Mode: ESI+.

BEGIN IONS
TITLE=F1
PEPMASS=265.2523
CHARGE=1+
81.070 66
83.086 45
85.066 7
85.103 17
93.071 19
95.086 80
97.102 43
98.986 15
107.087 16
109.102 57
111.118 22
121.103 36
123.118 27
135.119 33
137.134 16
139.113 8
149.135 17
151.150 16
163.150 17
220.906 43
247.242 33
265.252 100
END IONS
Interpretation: The ion is C18H33O+. Eluted at 476 s.
Annotated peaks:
- 81.070 C6H9+
- 83.086 C6H11+
- 85.066 C5H9O+
- 85.103 C6H13+
- 93.071 C7H9+
- 95.086 C7H11+
- 97.102 C7H13+
- 107.087 C8H11+
- 109.102 C8H13+
- 111.118 C8H15+
- 121.103 C9H13+
- 123.118 C9H15+
- 135.119 C10H15+
- 139.113 C9H15O+
- 151.150 C11H19+
- 247.242 C18H31+
- 265.252 precursor

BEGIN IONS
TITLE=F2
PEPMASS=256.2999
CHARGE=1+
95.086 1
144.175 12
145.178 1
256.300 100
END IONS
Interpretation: The ion is C17H38N+. Eluted at 477 s.
Annotated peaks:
- 144.175 C9H22N+
- 256.300 precursor

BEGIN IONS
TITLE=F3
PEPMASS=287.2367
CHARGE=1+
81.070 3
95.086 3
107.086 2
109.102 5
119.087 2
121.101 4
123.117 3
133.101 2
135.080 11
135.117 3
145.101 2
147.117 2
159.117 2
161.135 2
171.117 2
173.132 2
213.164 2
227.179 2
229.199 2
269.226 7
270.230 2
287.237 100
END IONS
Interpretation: The ion is C20H31O+. Eluted at 477 s.
Annotated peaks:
- 81.070 C6H9+
- 95.086 C7H11+
- 107.086 C8H11+
- 109.102 C8H13+
- 119.087 C9H11+
- 121.101 C9H13+
- 123.117 C9H15+
- 133.101 C10H13+
- 135.080 C9H11O+
- 135.117 C10H15+
- 145.101 C11H13+
- 147.117 C11H15+
- 159.117 C12H15+
- 171.117 C13H15+
- 173.132 C13H17+
- 213.164 C16H21+
- 227.179 C17H23+
- 269.226 C20H29+
- 287.237 precursor

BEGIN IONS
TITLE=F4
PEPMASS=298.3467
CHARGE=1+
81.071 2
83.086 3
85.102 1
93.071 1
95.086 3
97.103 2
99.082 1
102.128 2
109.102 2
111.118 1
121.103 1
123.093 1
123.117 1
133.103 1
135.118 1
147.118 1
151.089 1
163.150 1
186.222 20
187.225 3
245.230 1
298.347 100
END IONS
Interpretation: The ion is C20H44N+. Likely class: Organonitrogen compounds. Eluted at 478 s.
Annotated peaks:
- 83.086 C6H11+
- 85.102 C6H13+
- 97.103 C7H13+
- 102.128 C6H16N+
- 111.118 C8H15+
- 186.222 C12H28N+
- 298.347 precursor

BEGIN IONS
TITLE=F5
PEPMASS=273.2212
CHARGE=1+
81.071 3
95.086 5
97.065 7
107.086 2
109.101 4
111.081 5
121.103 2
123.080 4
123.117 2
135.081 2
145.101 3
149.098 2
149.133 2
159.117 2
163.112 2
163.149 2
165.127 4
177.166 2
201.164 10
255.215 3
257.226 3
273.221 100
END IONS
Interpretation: C19H29O+; most likely C19H28O as [M+H]+. No structure assigned. Eluted at 478 s.
Annotated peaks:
- 81.071 C6H9+
- 95.086 C7H11+
- 97.065 C6H9O+
- 107.086 C8H11+
- 109.101 C8H13+
- 111.081 C7H11O+
- 121.103 C9H13+
- 123.080 C8H11O+
- 123.117 C9H15+
- 135.081 C9H11O+
- 145.101 C11H13+
- 149.133 C11H17+
- 159.117 C12H15+
- 163.112 C11H15O+
- 163.149 C12H19+
- 165.127 C11H17O+
- 201.164 C15H21+
- 273.221 precursor

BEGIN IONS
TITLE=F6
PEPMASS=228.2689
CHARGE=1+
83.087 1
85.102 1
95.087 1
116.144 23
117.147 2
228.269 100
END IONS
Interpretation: The ion is C15H34N+. Likely class: Organonitrogen compounds. Eluted at 479 s.
Annotated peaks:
- 83.087 C6H11+
- 116.144 C7H18N+
- 228.269 precursor

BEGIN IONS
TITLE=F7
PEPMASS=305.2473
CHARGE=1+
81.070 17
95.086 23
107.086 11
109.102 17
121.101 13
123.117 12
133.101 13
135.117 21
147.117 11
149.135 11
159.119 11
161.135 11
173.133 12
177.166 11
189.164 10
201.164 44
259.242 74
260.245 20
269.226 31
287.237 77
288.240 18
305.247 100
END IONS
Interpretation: The ion is C20H33O2+. Eluted at 480 s.
Structure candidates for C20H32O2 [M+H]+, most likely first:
- 46% Copalic acid, C=C1CCC2C(C)(C)CCCC2(C)C1CCC(C)=CC(=O)O
- 9% CC(=CCO)CCC1C(C)=CCC2C(C)(C=O)CCCC12C
- 4% CC1(C=O)CCCC2(C)C1CCC13CC(CO)C(CCC12)C3
- 4% CC1(C)CCCC2(C=O)C1CCC13CC(CCC12)C(C)(O)C3
- 4% Dihydroisopimaric acid, CCC1(C)CCC2C(=CCC3C(C)(C(=O)O)CCCC23C)C1
- 33% none of these
Annotated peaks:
- 81.070 C6H9+
- 95.086 C7H11+
- 107.086 C8H11+
- 109.102 C8H13+
- 121.101 C9H13+
- 123.117 C9H15+
- 133.101 C10H13+
- 135.117 C10H15+
- 147.117 C11H15+
- 173.133 C13H17+
- 189.164 C14H21+
- 201.164 C15H21+
- 259.242 C19H31+
- 269.226 C20H29+
- 287.237 C20H31O+
- 305.247 precursor

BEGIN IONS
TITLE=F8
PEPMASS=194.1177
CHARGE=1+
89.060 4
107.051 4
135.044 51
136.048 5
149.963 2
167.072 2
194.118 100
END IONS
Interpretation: The ion is C11H16NO2+. Eluted at 482 s.
Annotated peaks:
- 107.051 C7H7O+
- 135.044 C8H7O2+
- 194.118 precursor

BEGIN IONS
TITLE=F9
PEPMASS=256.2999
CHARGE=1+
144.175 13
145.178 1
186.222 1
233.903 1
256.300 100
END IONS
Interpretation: The ion is C17H38N+. Eluted at 482 s.
Annotated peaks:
- 144.175 C9H22N+
- 186.222 C12H28N+
- 256.300 precursor

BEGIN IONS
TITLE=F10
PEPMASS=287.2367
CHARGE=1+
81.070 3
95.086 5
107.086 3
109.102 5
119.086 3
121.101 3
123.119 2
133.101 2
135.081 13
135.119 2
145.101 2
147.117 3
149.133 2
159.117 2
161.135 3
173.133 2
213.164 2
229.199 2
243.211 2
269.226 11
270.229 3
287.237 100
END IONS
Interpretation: The ion is C20H31O+. Eluted at 482 s.
Annotated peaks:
- 81.070 C6H9+
- 95.086 C7H11+
- 107.086 C8H11+
- 109.102 C8H13+
- 119.086 C9H11+
- 121.101 C9H13+
- 123.119 C9H15+
- 133.101 C10H13+
- 135.081 C9H11O+
- 135.119 C10H15+
- 145.101 C11H13+
- 147.117 C11H15+
- 149.133 C11H17+
- 159.117 C12H15+
- 173.133 C13H17+
- 213.164 C16H21+
- 243.211 C18H27+
- 269.226 C20H29+
- 287.237 precursor

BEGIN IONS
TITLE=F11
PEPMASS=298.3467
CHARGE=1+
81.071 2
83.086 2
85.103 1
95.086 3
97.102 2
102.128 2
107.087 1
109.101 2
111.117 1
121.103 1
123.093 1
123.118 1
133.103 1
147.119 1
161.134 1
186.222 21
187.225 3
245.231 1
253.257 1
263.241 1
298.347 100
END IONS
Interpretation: The ion is C20H44N+. Likely class: Organonitrogen compounds. Eluted at 483 s.
Annotated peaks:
- 83.086 C6H11+
- 97.102 C7H13+
- 102.128 C6H16N+
- 111.117 C8H15+
- 186.222 C12H28N+
- 298.347 precursor

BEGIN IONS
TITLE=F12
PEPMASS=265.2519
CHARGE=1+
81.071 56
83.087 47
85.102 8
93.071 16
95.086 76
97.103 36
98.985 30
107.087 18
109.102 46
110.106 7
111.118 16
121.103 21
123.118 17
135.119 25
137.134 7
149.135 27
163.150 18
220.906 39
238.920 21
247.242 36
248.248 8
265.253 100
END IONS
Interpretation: The ion is C18H33O+. Eluted at 483 s.
Annotated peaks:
- 81.071 C6H9+
- 83.087 C6H11+
- 85.102 C6H13+
- 93.071 C7H9+
- 95.086 C7H11+
- 97.103 C7H13+
- 107.087 C8H11+
- 109.102 C8H13+
- 111.118 C8H15+
- 121.103 C9H13+
- 123.118 C9H15+
- 135.119 C10H15+
- 137.134 C10H17+
- 247.242 C18H31+
- 265.253 precursor

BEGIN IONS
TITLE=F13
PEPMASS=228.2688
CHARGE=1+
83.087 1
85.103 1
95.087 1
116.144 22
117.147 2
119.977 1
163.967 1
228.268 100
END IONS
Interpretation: The ion is C15H34N+. Eluted at 485 s.
Annotated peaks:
- 116.144 C7H18N+
- 228.268 precursor

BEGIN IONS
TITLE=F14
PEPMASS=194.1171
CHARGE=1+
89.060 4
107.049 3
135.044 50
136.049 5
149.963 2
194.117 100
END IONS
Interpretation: The ion is C11H16NO2+. Eluted at 488 s.
Annotated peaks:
- 107.049 C7H7O+
- 135.044 C8H7O2+
- 194.117 precursor

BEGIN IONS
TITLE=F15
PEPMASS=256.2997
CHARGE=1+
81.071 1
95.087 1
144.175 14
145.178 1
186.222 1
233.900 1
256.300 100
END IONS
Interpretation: The ion is C17H38N+. Eluted at 488 s.
Annotated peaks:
- 144.175 C9H22N+
- 186.222 C12H28N+
- 256.300 precursor

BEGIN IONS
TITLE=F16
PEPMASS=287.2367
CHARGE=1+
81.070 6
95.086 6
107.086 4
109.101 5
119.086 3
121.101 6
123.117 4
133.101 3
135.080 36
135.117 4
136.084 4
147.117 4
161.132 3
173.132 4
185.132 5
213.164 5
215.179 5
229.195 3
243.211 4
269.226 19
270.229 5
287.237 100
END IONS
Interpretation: The ion is C20H31O+. Eluted at 488 s.
Annotated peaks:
- 81.070 C6H9+
- 95.086 C7H11+
- 107.086 C8H11+
- 109.101 C8H13+
- 119.086 C9H11+
- 121.101 C9H13+
- 123.117 C9H15+
- 133.101 C10H13+
- 135.080 C9H11O+
- 135.117 C10H15+
- 147.117 C11H15+
- 161.132 C12H17+
- 173.132 C13H17+
- 185.132 C14H17+
- 213.164 C16H21+
- 215.179 C16H23+
- 229.195 C17H25+
- 243.211 C18H27+
- 269.226 C20H29+
- 287.237 precursor

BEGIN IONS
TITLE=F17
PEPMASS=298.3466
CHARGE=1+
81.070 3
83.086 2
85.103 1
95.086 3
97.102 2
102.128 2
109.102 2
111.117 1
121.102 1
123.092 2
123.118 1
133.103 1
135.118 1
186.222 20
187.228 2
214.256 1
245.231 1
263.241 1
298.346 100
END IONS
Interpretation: The ion is C20H44N+. Eluted at 489 s.
Annotated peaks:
- 83.086 C6H11+
- 85.103 C6H13+
- 97.102 C7H13+
- 102.128 C6H16N+
- 111.117 C8H15+
- 186.222 C12H28N+
- 298.346 precursor

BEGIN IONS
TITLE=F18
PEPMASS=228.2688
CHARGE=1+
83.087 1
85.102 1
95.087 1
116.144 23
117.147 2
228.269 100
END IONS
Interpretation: The ion is C15H34N+. Eluted at 491 s.
Annotated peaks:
- 116.144 C7H18N+
- 228.269 precursor

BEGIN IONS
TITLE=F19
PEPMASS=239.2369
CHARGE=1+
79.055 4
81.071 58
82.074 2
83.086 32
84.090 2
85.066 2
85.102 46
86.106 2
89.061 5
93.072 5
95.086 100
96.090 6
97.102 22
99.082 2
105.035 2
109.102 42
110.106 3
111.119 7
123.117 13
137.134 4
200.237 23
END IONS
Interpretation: The ion is C16H31O+. Likely class: Fatty Acyls. Eluted at 492 s.
Annotated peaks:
- 81.071 C6H9+
- 83.086 C6H11+
- 85.102 C6H13+
- 95.086 C7H11+
- 97.102 C7H13+
- 109.102 C8H13+
- 111.119 C8H15+
- 123.117 C9H15+
- 137.134 C10H17+

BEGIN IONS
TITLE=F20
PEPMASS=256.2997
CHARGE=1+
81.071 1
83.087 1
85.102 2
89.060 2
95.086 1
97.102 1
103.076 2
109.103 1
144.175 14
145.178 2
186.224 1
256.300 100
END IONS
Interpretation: The ion is C17H38N+. Eluted at 493 s.
Annotated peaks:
- 83.087 C6H11+
- 85.102 C6H13+
- 97.102 C7H13+
- 144.175 C9H22N+
- 256.300 precursor

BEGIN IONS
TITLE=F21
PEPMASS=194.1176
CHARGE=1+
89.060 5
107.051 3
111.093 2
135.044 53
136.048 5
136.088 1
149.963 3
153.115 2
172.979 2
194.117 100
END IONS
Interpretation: The ion is C11H16NO2+. Eluted at 494 s.
Annotated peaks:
- 107.051 C7H7O+
- 135.044 C8H7O2+
- 194.117 precursor

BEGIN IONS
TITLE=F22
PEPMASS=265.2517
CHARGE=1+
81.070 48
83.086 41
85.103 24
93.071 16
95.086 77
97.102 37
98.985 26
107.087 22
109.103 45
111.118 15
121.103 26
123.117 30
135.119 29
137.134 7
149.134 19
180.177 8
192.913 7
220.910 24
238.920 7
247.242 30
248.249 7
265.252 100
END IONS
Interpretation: The ion is C18H33O+. Eluted at 496 s.
Annotated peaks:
- 81.070 C6H9+
- 83.086 C6H11+
- 85.103 C6H13+
- 93.071 C7H9+
- 95.086 C7H11+
- 97.102 C7H13+
- 107.087 C8H11+
- 109.103 C8H13+
- 111.118 C8H15+
- 123.117 C9H15+
- 137.134 C10H17+
- 149.134 C11H17+
- 247.242 C18H31+
- 265.252 precursor

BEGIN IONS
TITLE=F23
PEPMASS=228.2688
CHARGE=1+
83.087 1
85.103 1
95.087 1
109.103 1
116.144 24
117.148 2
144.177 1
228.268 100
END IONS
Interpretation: The ion is C15H34N+. Eluted at 496 s.
Annotated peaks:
- 116.144 C7H18N+
- 228.268 precursor

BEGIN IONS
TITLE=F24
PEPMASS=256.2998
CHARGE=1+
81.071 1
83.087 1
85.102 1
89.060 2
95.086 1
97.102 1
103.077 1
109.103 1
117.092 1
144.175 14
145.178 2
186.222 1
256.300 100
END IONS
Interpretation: The ion is C17H38N+. Likely class: Organonitrogen compounds. Eluted at 499 s.
Annotated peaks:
- 83.087 C6H11+
- 85.102 C6H13+
- 97.102 C7H13+
- 144.175 C9H22N+
- 186.222 C12H28N+
- 256.300 precursor

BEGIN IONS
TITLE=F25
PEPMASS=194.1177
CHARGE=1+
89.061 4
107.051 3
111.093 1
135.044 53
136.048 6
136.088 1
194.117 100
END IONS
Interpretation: The ion is C11H16NO2+. Eluted at 500 s.
Annotated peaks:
- 107.051 C7H7O+
- 135.044 C8H7O2+
- 194.117 precursor

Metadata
Species: Homo sapiens
MS platform: Q Exactive
Preparation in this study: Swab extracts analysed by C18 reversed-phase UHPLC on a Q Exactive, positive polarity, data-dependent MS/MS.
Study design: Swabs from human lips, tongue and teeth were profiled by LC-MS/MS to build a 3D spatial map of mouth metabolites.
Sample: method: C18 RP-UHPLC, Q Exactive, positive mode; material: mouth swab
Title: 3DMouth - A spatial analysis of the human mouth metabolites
